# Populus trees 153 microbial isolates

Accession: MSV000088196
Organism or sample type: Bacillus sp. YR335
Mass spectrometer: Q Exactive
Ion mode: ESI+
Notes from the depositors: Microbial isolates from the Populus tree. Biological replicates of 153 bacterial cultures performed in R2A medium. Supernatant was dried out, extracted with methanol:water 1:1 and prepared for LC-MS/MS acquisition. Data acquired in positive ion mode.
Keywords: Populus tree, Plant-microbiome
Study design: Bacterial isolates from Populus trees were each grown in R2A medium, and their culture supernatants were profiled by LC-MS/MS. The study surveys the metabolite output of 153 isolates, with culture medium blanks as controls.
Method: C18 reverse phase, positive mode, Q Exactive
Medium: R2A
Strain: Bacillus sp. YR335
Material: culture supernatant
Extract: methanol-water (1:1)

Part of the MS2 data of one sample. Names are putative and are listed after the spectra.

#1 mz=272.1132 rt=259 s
  113.0235 / 15 (C5H5O3+)
  124.0395 / 3
  132.1021 / 13 (C6H14NO2+)
  140.0343 / 2
  142.0501 / 18 (C6H8NO3+)
  152.0345 / 2
  152.1074 / 2
  154.0501 / 2
  158.0451 / 5 (C6H8NO4+)
  162.0917 / 3
  164.1073 / 5 (C10H14NO+)
  170.0451 / 8 (C7H8NO4+)
  180.1022 / 33 (C10H14NO2+ (C2H4O4 lost))
  182.1178 / 8 (C10H16NO2+ (C2H2O4 lost))
  198.0399 / 3
  198.1127 / 6 (C10H16NO3+ (C2H2O3 lost))
  208.0972 / 30 (C11H14NO3+ (CH2O2 + H2O lost))
  208.1335 / 4
  216.0508 / 3
  226.1078 / 100 (C11H16NO4+ (CH2O2 lost))
  227.1111 / 6
  272.1133 / 6 (C12H18NO6+ (precursor))
#2 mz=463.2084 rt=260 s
  120.0810 / 100
  140.0708 / 12 (C7H10NO2+)
  212.0919 / 12 (C10H14NO4+)
  213.0876 / 12 (C9H13N2O4+)
  252.1235 / 24 (C13H18NO4+)
  270.1341 / 37 (C13H20NO5+)
  279.1707 / 11 (C15H23N2O3+)
  281.1498 / 20 (C14H21N2O4+)
  282.1339 / 13 (C14H20NO5+)
  285.1238 / 11 (C16H17N2O3+)
  286.1080 / 55 (C16H16NO4+)
  298.1289 / 23 (C14H20NO6+)
  303.1710 / 29 (C17H23N2O3+)
  304.1194 / 18 (C16H18NO5+)
  318.1347 / 14 (C17H20NO5+)
  332.1133 / 73 (C17H18NO6+)
  349.1770 / 28 (C18H25N2O5+)
  353.1864 / 13 (C21H25N2O3+)
  359.1610 / 47 (C19H23N2O5+)
  371.1972 / 23 (C21H27N2O4+ (C2H4O4 lost))
  399.1923 / 63 (C22H27N2O5+ (CH2O2 + H2O lost))
  417.2028 / 46 (C22H29N2O6+ (CH2O2 lost))
#3 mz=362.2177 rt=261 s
  111.0806 / 5 (C7H11O+)
  130.0654 / 40 (C9H8N+)
  146.0603 / 5 (C9H8NO+)
  156.1022 / 29 (C8H14NO2+)
  184.1123 / 13 (C13H14N+)
  185.1158 / 8
  188.0709 / 52 (C11H10NO2+)
  189.0746 / 5
  224.1649 / 100 (C13H22NO2+)
  225.1685 / 8
  228.1022 / 16
  228.1384 / 5 (C15H18NO+)
  231.1231 / 16 (C11H19O5+)
  270.1704 / 20 (C14H24NO4+ (C3H8O3 lost))
  272.0922 / 28
  299.1031 / 10
  317.1490 / 5
  328.0822 / 6
  343.1659 / 18
  344.1699 / 9
  344.2072 / 26 (C17H30NO6+ (H2O lost))
  345.1087 / 6
#4 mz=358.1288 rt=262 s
  114.0551 / 3
  131.0494 / 4
  132.1021 / 2
  147.0681 / 2
  182.1178 / 19
  184.1123 / 12 (C13H14N+)
  191.0579 / 2
  200.1283 / 9
  228.1234 / 25
  238.1231 / 6 (C16H16NO+)
  250.1230 / 8 (C17H16NO+)
  266.1179 / 6 (C17H16NO2+ (C2H4O4 lost))
  266.1391 / 7
  268.1335 / 2
  276.1023 / 5 (C18H14NO2+ (CH6O4 lost))
  284.1286 / 100 (C17H18NO3+ (C2H2O3 lost))
  285.1319 / 11
  294.1129 / 10 (C18H16NO3+ (CH2O2 + H2O lost))
  312.1234 / 26 (C18H18NO4+ (CH2O2 lost))
  313.1269 / 4
  340.1185 / 4 (C19H18NO5+ (H2O lost))
  358.1291 / 9 (C19H20NO6+ (precursor))
#5 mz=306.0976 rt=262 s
  103.0543 / 5 (C8H7+)
  113.0235 / 24 (C5H5O3+)
  119.0732 / 9
  120.0810 / 64
  131.0494 / 7 (C9H7O+)
  166.0866 / 37 (C9H12NO2+)
  168.0295 / 9 (C7H6NO4+)
  170.0968 / 17 (C12H12N+)
  174.0555 / 3
  186.0916 / 9 (C12H12NO+)
  196.0760 / 45 (C13H10NO+)
  198.0916 / 51 (C13H12NO+)
  199.0951 / 3
  214.0866 / 100 (C13H12NO2+ (C2H4O4 lost))
  215.0900 / 7
  216.1024 / 7 (C13H14NO2+ (C2H2O4 lost))
  232.0973 / 29 (C13H14NO3+ (C2H2O3 lost))
  242.0816 / 45 (C14H12NO3+ (CH2O2 + H2O lost))
  243.0855 / 4
  260.0922 / 86 (C14H14NO4+ (CH2O2 lost))
  261.0955 / 7
  306.0977 / 7 (C15H16NO6+ (precursor))
#6 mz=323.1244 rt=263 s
  120.0810 / 14
  132.1021 / 10 (C6H14NO2+)
  136.1123 / 8 (C9H14N+)
  145.0651 / 8 (C10H9O+)
  166.0866 / 20 (C9H12NO2+)
  173.0600 / 20 (C11H9O2+)
  190.0865 / 13 (C11H12NO2+)
  196.0760 / 11 (C13H10NO+)
  198.0916 / 22 (C13H12NO+)
  214.0866 / 26 (C13H12NO2+)
  232.0973 / 14 (C13H14NO3+ (C2H5NO3 lost))
  242.0816 / 39 (C14H12NO3+ (CH7NO3 lost))
  243.0850 / 5
  250.1442 / 28
  258.1494 / 20
  259.1530 / 6
  260.0922 / 100 (C14H14NO4+ (CH5NO2 lost))
  261.0957 / 11
  278.1391 / 21
  279.1708 / 7
  306.0977 / 64 (C15H16NO6+ (NH3 lost))
  307.1009 / 7
#7 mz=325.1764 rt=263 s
  148.0759 / 3
  150.1281 / 100 (C10H16N+)
  151.1313 / 8
  166.0866 / 21 (C9H12NO2+)
  212.0920 / 3
  229.1554 / 2
  234.1497 / 3
  250.1442 / 10 (C14H20NO3+ (C2H5NO2 lost))
  251.1476 / 7
  260.1286 / 2
  261.0955 / 3
  261.1604 / 6 (C15H21N2O2+ (CH2O2 + H2O lost))
  262.1446 / 2
  278.1393 / 8 (C15H20NO4+ (CH5NO lost))
  279.1426 / 4
  279.1708 / 16 (C15H23N2O3+ (CH2O2 lost))
  280.1549 / 3
  307.1010 / 2
  307.1658 / 9 (C16H23N2O4+ (H2O lost))
  325.1766 / 32 (C16H25N2O5+ (precursor))
#8 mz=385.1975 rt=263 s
  132.1021 / 26 (C6H14NO2+)
  158.0451 / 7 (C6H8NO4+)
  164.1073 / 10 (C10H14NO+)
  166.1230 / 5 (C10H16NO+)
  180.1022 / 8 (C10H14NO2+)
  182.1179 / 27 (C10H16NO2+)
  208.0972 / 9 (C11H14NO3+)
  210.1128 / 10 (C11H16NO3+)
  226.1078 / 100 (C11H16NO4+)
  226.1439 / 3
  227.1113 / 8
  249.1964 / 4 (C15H25N2O+)
  254.1391 / 6 (C13H20NO4+)
  277.1917 / 3
  295.2020 / 5 (C16H27N2O3+ (C2H2O4 lost))
  321.1816 / 4
  339.1921 / 20 (C17H27N2O5+ (CH2O2 lost))
  340.1953 / 3
  341.2077 / 2
  367.2234 / 13
#9 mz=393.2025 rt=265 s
  113.0600 / 6 (C6H9O2+)
  114.0552 / 9 (C5H8NO2+)
  116.0708 / 13 (C5H10NO2+)
  120.0810 / 100
  121.0842 / 6
  132.1021 / 9 (C6H14NO2+)
  144.0659 / 6 (C6H10NO3+)
  166.0866 / 20 (C9H12NO2+)
  182.1178 / 28 (C10H16NO2+)
  200.1284 / 32 (C10H18NO3+)
  216.1023 / 47 (C13H14NO2+)
  228.1235 / 25 (C11H18NO4+)
  234.1129 / 42 (C13H16NO3+)
  244.0973 / 15 (C14H14NO3+)
  254.1185 / 8
  262.1078 / 38 (C14H16NO4+)
  300.1235 / 39 (C17H18NO4+ (C3H11NO2 lost))
  301.1270 / 17
  304.1340 / 9 (C20H18NO2+ (H11NO4 lost))
  316.1341 / 10
  330.1495 / 4
  334.1450 / 8
#10 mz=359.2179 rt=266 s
  114.0552 / 27 (C5H8NO2+)
  120.0809 / 2
  132.1022 / 2
  138.0916 / 3
  166.0864 / 5 (C9H12NO2+)
  182.1178 / 92 (C10H16NO2+)
  183.1212 / 7
  200.1283 / 9 (C10H18NO3+)
  224.1649 / 7 (C13H22NO2+)
  228.1235 / 100 (C11H18NO4+)
  229.1269 / 8
  270.1704 / 4 (C14H24NO4+ (C3H7NO2 lost))
  284.1284 / 3
  285.1321 / 3
  313.1552 / 3
#11 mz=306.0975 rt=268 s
  103.0543 / 5 (C8H7+)
  113.0235 / 24 (C5H5O3+)
  119.0732 / 8
  120.0810 / 63
  131.0493 / 8 (C9H7O+)
  166.0865 / 31 (C9H12NO2+)
  168.0294 / 8 (C7H6NO4+)
  170.0967 / 14 (C12H12N+)
  174.0552 / 3
  186.0917 / 6 (C12H12NO+)
  196.0759 / 42 (C13H10NO+)
  198.0916 / 48 (C13H12NO+)
  214.0865 / 100 (C13H12NO2+ (C2H4O4 lost))
  215.0901 / 7
  216.1023 / 7 (C13H14NO2+ (C2H2O4 lost))
  232.0972 / 25 (C13H14NO3+ (C2H2O3 lost))
  242.0815 / 42 (C14H12NO3+ (CH2O2 + H2O lost))
  243.0851 / 4
  259.1529 / 5
  260.0922 / 77 (C14H14NO4+ (CH2O2 lost))
  261.0956 / 7
  306.0975 / 7 (C15H16NO6+ (precursor))
#12 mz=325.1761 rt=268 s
  108.0810 / 3
  128.0530 / 3
  138.0915 / 2
  150.1280 / 100 (C10H16N+)
  151.1313 / 8
  166.0865 / 18 (C9H12NO2+)
  172.0431 / 2
  184.0974 / 2
  212.0922 / 4 (C10H14NO4+)
  234.1492 / 2
  250.1443 / 7 (C14H20NO3+ (C2H5NO2 lost))
  251.1476 / 4
  261.0953 / 3
  261.1604 / 3
  278.1390 / 6 (C15H20NO4+ (CH5NO lost))
  279.1486 / 3
  279.1707 / 17 (C15H23N2O3+ (CH2O2 lost))
  280.1559 / 2
  280.1737 / 2
  307.1659 / 9 (C16H23N2O4+ (H2O lost))
  308.1284 / 6
  325.1763 / 41 (C16H25N2O5+ (precursor))
#13 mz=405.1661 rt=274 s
  120.0810 / 100
  121.0844 / 5
  150.0918 / 6 (C9H12NO+)
  166.0866 / 76 (C9H12NO2+)
  167.0901 / 4
  168.1022 / 13 (C9H14NO2+)
  174.1279 / 5 (C12H16N+)
  188.1072 / 3
  194.0816 / 13 (C10H12NO3+)
  198.0917 / 20 (C13H12NO+)
  212.0921 / 93 (C10H14NO4+)
  213.0959 / 6
  214.0867 / 4
  242.0815 / 4
  260.0923 / 12 (C14H14NO4+)
  269.1654 / 9 (C17H21N2O+)
  297.1604 / 4
  313.1556 / 3
  314.1395 / 6 (C18H20NO4+ (C2H5NO3 lost))
  359.1612 / 19 (C19H23N2O5+ (CH2O2 lost))
  360.1639 / 4
  387.1920 / 5
#14 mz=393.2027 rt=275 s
  101.0600 / 4 (C5H9O2+)
  113.0600 / 6 (C6H9O2+)
  114.0553 / 27 (C5H8NO2+)
  115.0756 / 5 (C6H11O2+)
  120.0810 / 52
  132.1022 / 6 (C6H14NO2+)
  144.0659 / 9 (C6H10NO3+)
  166.0867 / 22 (C9H12NO2+)
  182.1180 / 96 (C10H16NO2+)
  183.1215 / 7
  200.1284 / 33 (C10H18NO3+)
  212.0712 / 8 (C13H10NO2+)
  216.1025 / 89 (C13H14NO2+)
  217.1060 / 5
  228.1236 / 100 (C11H18NO4+)
  229.1271 / 8
  234.1134 / 9 (C13H16NO3+)
  244.0975 / 28 (C14H14NO3+)
  258.1495 / 9 (C16H20NO2+)
  262.1079 / 65 (C14H16NO4+)
  263.1116 / 6
  300.1235 / 10 (C17H18NO4+ (C3H11NO2 lost))
#15 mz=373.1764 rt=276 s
  148.0609 / 7 (C5H10NO4+)
  176.0663 / 7
  196.1122 / 11 (C14H14N+)
  222.1284 / 9 (C16H16N+)
  242.1181 / 92 (C15H16NO2+)
  243.1216 / 9
  250.1229 / 8 (C17H16NO+)
  263.1552 / 7 (C18H19N2+)
  267.1498 / 38 (C17H19N2O+)
  268.1338 / 64 (C17H18NO2+)
  291.1489 / 8 (C19H19N2O+ (CH6O4 lost))
  295.1447 / 35 (C18H19N2O2+ (C2H6O3 lost))
  296.1287 / 18 (C18H18NO3+ (C2H7NO2 lost))
  309.1603 / 100 (C19H21N2O2+ (CH2O2 + H2O lost))
  310.1638 / 15
  313.1553 / 63 (C18H21N2O3+ (C2H4O2 lost))
  314.1587 / 9
  327.1711 / 18 (C19H23N2O3+ (CH2O2 lost))
  331.1659 / 20 (C18H23N2O4+ (C2H2O lost))
  337.1555 / 10 (C20H21N2O3+ (2 H2O lost))
  355.1660 / 32 (C20H23N2O4+ (H2O lost))
  373.1765 / 15 (C20H25N2O5+ (precursor))
#16 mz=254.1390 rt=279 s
  162.1280 / 4
  208.1336 / 100 (C12H18NO2+ (CH2O2 lost))
  209.1369 / 6
  254.1391 / 39 (C13H20NO4+ (precursor))
#17 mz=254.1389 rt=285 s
  152.0708 / 11 (C8H10NO2+)
  162.1279 / 3
  208.1335 / 100 (C12H18NO2+ (CH2O2 lost))
  209.1368 / 7
  254.1390 / 49 (C13H20NO4+ (precursor))
#18 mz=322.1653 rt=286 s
  120.0810 / 28
  131.0494 / 2
  166.0866 / 16 (C9H12NO2+)
  173.0600 / 2
  258.1494 / 100 (C16H20NO2+ (CH2O2 + H2O lost))
  259.1529 / 9
  286.1442 / 11 (C17H20NO3+ (2 H2O lost))
  304.1549 / 11 (C17H22NO4+ (H2O lost))
#19 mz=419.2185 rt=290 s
  116.0708 / 22 (C5H10NO2+)
  120.0810 / 46
  132.1022 / 9 (C6H14NO2+)
  164.1071 / 6 (C10H14NO+)
  166.0866 / 24 (C9H12NO2+)
  180.1386 / 17 (C11H18NO+)
  182.1181 / 8 (C10H16NO2+)
  198.0917 / 23 (C13H12NO+)
  208.0970 / 6 (C11H14NO3+)
  208.1336 / 12 (C12H18NO2+)
  214.0868 / 11 (C13H12NO2+)
  226.1079 / 34 (C11H16NO4+)
  226.1442 / 24 (C12H20NO3+)
  242.0815 / 6 (C14H12NO3+)
  254.1392 / 50 (C13H20NO4+)
  260.0924 / 23 (C14H14NO4+)
  288.1239 / 7 (C16H18NO4+)
  289.0098 / 26
  333.9899 / 23
  373.1766 / 13 (C20H25N2O5+ (C2H6O lost))
  401.2079 / 100 (C22H29N2O5+ (H2O lost))
  402.2116 / 15
#20 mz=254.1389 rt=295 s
  152.0709 / 13 (C8H10NO2+)
  162.1280 / 2
  208.1336 / 100 (C12H18NO2+ (CH2O2 lost))
  209.1370 / 6
  212.0920 / 2
  254.1391 / 58 (C13H20NO4+ (precursor))
#21 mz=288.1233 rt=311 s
  120.0810 / 1
  157.0890 / 3 (C11H11N+•)
  158.0968 / 6 (C11H12N+)
  182.0968 / 1
  184.1124 / 2 (C13H14N+)
  196.1123 / 2 (C14H14N+ (C2H4O4 lost))
  224.1074 / 10 (C15H14NO+ (CH2O2 + H2O lost))
  225.1114 / 1
  241.0974 / 2
  242.1180 / 21 (C15H16NO2+ (CH2O2 lost))
  243.1214 / 2
  270.1129 / 34 (C16H16NO3+ (H2O lost))
  271.1166 / 3
  288.1235 / 100 (C16H18NO4+ (precursor))
#22 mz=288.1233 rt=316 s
  113.0598 / 1
  157.0891 / 4 (C11H11N+•)
  158.0969 / 6 (C11H12N+)
  182.0966 / 1
  196.1124 / 2 (C14H14N+ (C2H4O4 lost))
  224.1075 / 11 (C15H14NO+ (CH2O2 + H2O lost))
  225.1113 / 1
  242.1180 / 22 (C15H16NO2+ (CH2O2 lost))
  243.1214 / 2
  270.1130 / 36 (C16H16NO3+ (H2O lost))
  271.1165 / 3
  288.1236 / 100 (C16H18NO4+ (precursor))
#23 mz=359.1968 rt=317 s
  113.0597 / 2
  123.0805 / 4 (C8H11O+)
  150.1280 / 6 (C10H16N+)
  156.1021 / 2
  170.0968 / 5 (C12H12N+)
  172.1122 / 3 (C12H14N+)
  182.0967 / 12 (C13H12N+)
  184.1122 / 3 (C13H14N+)
  198.0918 / 4 (C13H12NO+)
  200.1073 / 59 (C13H14NO+)
  201.1106 / 6
  224.1650 / 4 (C13H22NO2+)
  242.1178 / 2
  245.1296 / 2
  270.1701 / 2
  283.1815 / 4 (C18H23N2O+ (C2H4O3 lost))
  312.1595 / 2
  313.1642 / 2
  313.1917 / 42 (C19H25N2O2+ (CH2O2 lost))
  314.1760 / 2
  314.1947 / 5
  359.1972 / 100 (C20H27N2O4+ (precursor))
#24 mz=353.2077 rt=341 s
  132.1022 / 5 (C6H14NO2+)
  150.1281 / 100 (C10H16N+)
  151.1313 / 5
  194.1178 / 3
  221.1290 / 5 (C12H17N2O2+)
  263.2124 / 35 (C16H27N2O+ (C2H2O4 lost))
  264.2159 / 3
  289.1917 / 21 (C17H25N2O2+ (CH2O2 + H2O lost))
  290.1951 / 2
  309.2179 / 62 (C17H29N2O3+ (CO2 lost))
  310.2212 / 6
  353.2090 / 5 (C18H29N2O5+ (precursor))
#25 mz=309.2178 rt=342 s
  150.1281 / 100 (C10H16N+)
  151.1314 / 7
  263.2124 / 27 (C16H27N2O+ (CH2O2 lost))
  264.2160 / 3
  309.2180 / 25 (C17H29N2O3+ (precursor))

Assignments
1 (272.1132): Ion formula C12H18NO6+; adduct and structure open. Likely class: Carboxylic acids and derivatives.
2 (463.2084): Likely formula C23H30N2O8 ([M+H]+, ion C23H31N2O8+). Likely class: Carboxylic acids and derivatives. Confidence 0.95.
3 (362.2177): Likely formula C17H31NO7 ([M+H]+, ion C17H32NO7+). Likely class: Carboxylic acids and derivatives. Confidence 0.97.
4 (358.1288): Likely formula C19H19NO6 ([M+H]+, ion C19H20NO6+). Confidence 0.96.
5 (306.0976): Ion formula C15H16NO6+; adduct and structure open. Likely class: Carboxylic acids and derivatives.
6 (323.1244): Likely formula C15H15NO6 ([M+NH4]+, ion C15H19N2O6+). Likely class: Carboxylic acids and derivatives.
7 (325.1764): Ion formula C16H25N2O5+; adduct and structure open. Likely class: Carboxylic acids and derivatives. Confidence 0.97.
8 (385.1975): Likely formula C18H28N2O7 ([M+H]+, ion C18H29N2O7+). Likely class: Carboxylic acids and derivatives. Confidence 0.86.
9 (393.2025): Likely formula C20H28N2O6 ([M+H]+, ion C20H29N2O6+). Likely class: Carboxylic acids and derivatives.
10 (359.2179): Likely formula C17H30N2O6 ([M+H]+, ion C17H31N2O6+). Likely class: Carboxylic acids and derivatives.
11 (306.0975): Ion formula C15H16NO6+; adduct and structure open. Likely class: Carboxylic acids and derivatives. Confidence 1.00.
12 (325.1761): Ion formula C16H25N2O5+; adduct and structure open. Likely class: Carboxylic acids and derivatives. Confidence 0.97.
13 (405.1661): Likely formula C20H24N2O7 ([M+H]+, ion C20H25N2O7+). Likely class: Carboxylic acids and derivatives.
14 (393.2027): Likely formula C20H28N2O6 ([M+H]+, ion C20H29N2O6+). Likely class: Carboxylic acids and derivatives.
15 (373.1764): Ion formula C20H25N2O5+; adduct and structure open. Likely class: Carboxylic acids and derivatives. Possibly formed in the source. Confidence 1.00.
16 (254.1390): Likely formula C13H19NO4 ([M+H]+, ion C13H20NO4+). Likely class: Carboxylic acids and derivatives.
17 (254.1389): Likely formula C13H19NO4 ([M+H]+, ion C13H20NO4+). Likely class: Carboxylic acids and derivatives. Confidence 0.99.
18 (322.1653): Likely formula C17H23NO5 ([M+H]+, ion C17H24NO5+). Likely class: Carboxylic acids and derivatives. Confidence 0.99.
19 (419.2185): Likely formula C22H30N2O6 ([M+H]+, ion C22H31N2O6+).
20 (254.1389): Ion formula C13H20NO4+; adduct and structure open. Likely class: Carboxylic acids and derivatives. Confidence 1.00.
21 (288.1233): Likely formula C16H17NO4 ([M+H]+, ion C16H18NO4+). Likely class: Carboxylic acids and derivatives. Confidence 0.97.
Ranked candidates for C16H17NO4 [M+H]+: CN(c1ccc2ccccc2c1)C(CCC(=O)O)C(=O)O (in silico) 0.11 | O=C(O)CCC1(C(=O)O)CCn2c(cc3ccccc32)C1 0.05 | something else 0.84
22 (288.1233): Likely formula C16H17NO4 ([M+H]+, ion C16H18NO4+). Likely class: Carboxylic acids and derivatives. Confidence 0.97.
Ranked candidates for C16H17NO4 [M+H]+: CN(c1ccc2ccccc2c1)C(CCC(=O)O)C(=O)O (in silico) 0.11 | O=C(O)CCC1(C(=O)O)CCn2c(cc3ccccc32)C1 0.05 | something else 0.84
23 (359.1968): Likely formula C20H26N2O4 ([M+H]+, ion C20H27N2O4+). Likely class: Carboxylic acids and derivatives. Confidence 0.94.
24 (353.2077): Best ion formula, uncertain: C18H29N2O5+. This ion alone may not settle the call. Confidence 0.70.
25 (309.2178): Ion formula C17H29N2O3+; adduct and structure open. Likely class: Carboxylic acids and derivatives. Confidence 0.98.
